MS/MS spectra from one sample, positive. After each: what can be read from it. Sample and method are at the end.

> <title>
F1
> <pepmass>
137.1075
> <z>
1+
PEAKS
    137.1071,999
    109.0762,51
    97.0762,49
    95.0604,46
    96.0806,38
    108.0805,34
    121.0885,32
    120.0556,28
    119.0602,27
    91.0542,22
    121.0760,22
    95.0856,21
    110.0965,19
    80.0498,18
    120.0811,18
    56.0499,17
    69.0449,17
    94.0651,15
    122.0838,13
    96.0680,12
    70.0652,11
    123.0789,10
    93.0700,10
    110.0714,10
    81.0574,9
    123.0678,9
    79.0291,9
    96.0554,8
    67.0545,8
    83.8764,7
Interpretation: Composition C8H13N2+; not identified further. Retention 11.8 min.
Assigned peaks: 137.1071: precursor | 122.0838: C7H10N2+• | 121.0885: C8H11N+• | 121.0760: C7H9N2+ | 120.0811: C8H10N+ | 110.0965: C7H12N+ | 109.0762: C6H9N2+ | 108.0805: C7H10N+ | 97.0762: C5H9N2+ | 96.0806: C6H10N+ | 95.0856: C7H11+ | 95.0604: C5H7N2+ | 94.0651: C6H8N+ | 93.0700: C7H9+ | 91.0542: C7H7+ | 80.0498: C5H6N+ | 79.0291: C4H3N2+ | 70.0652: C4H8N+ | 69.0449: C3H5N2+ | 67.0545: C5H7+ | 56.0499: C3H6N+

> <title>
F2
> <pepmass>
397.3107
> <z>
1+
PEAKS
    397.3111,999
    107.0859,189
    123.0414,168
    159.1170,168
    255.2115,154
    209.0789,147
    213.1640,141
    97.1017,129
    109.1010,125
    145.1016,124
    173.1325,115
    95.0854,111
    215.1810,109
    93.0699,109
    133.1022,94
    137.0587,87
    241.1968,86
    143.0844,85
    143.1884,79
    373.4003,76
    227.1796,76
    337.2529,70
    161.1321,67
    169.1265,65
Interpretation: Composition C27H41O2+; not identified further. Retention 6.2 min.
Assigned peaks: 397.3111: precursor | 337.2529: C24H33O+ | 255.2115: C19H27+ | 227.1796: C17H23+ | 213.1640: C16H21+ | 173.1325: C13H17+ | 161.1321: C12H17+ | 159.1170: C12H15+ | 145.1016: C11H13+ | 133.1022: C10H13+ | 109.1010: C8H13+ | 107.0859: C8H11+ | 97.1017: C7H13+ | 95.0854: C7H11+ | 93.0699: C7H9+
Chance of each structure: Calcitetrol, C=C1C(=CC=C2CCCC3(C)C2CCC3C(C)CCC(O)C(C)(C)O)CC(O)CC1O as [M+H-2H2O]+: 0.13 | C=C1C(=CC=C2CCCC3(C)C2CCC3C(C)CC#CC(C)(C)O)CCCC1O as [M+H]+: 0.04 | C=C1CCC(O)CC1=CC=C1CCCC2(C)C1CCC2C(C)CC#CC(C)(C)O as [M+H]+: 0.04 | 25-hydroxy-24-oxocalciol, C=C1CCC(O)CC1=CC=C1CCCC2(C)C1CCC2C(C)CCC(=O)C(C)(C)O as [M+H-H2O]+: 0.03 | none of these: 0.76

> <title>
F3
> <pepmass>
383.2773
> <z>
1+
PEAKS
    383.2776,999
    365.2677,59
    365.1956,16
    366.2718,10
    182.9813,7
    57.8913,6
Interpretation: Likely formula C20H40O5 ([M+Na]+, ion C20H40NaO5+). Retention 3.6 min.
Assigned peaks: 383.2776: precursor | 365.2677: C20H38NaO4+

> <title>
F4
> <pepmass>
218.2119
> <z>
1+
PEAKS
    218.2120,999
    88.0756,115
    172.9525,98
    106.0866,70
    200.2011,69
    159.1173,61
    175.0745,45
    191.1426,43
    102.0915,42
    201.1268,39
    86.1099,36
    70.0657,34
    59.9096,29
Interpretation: Composition C12H28NO2+; not identified further. Retention 3.3 min.
Assigned peaks: 218.2120: precursor | 200.2011: C12H26NO+ | 106.0866: C4H12NO2+ | 102.0915: C5H12NO+ | 88.0756: C4H10NO+ | 70.0657: C4H8N+
Chance of each structure: Dodecanoic acid, CCCCCCCCCCCC(=O)O as [M+NH4]+: 0.30 | 2-[2-hydroxyethyl(octyl)amino]ethanol, CCCCCCCCN(CCO)CCO as [M+H]+: 0.30 | none of these: 0.40

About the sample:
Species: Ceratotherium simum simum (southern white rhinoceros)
Mass spectrometer: Q Exactive
Method: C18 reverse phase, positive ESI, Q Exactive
Extract: methanol-water (1:1)
Sex: female
Health: healthy
Material: feces
Setting: zoo
Latitude and longitude as deposited: 32.88 N, 117.23 W
Data set: SD Zoo - Rhino fecal samples 2019
Tags: Rhino, fecal
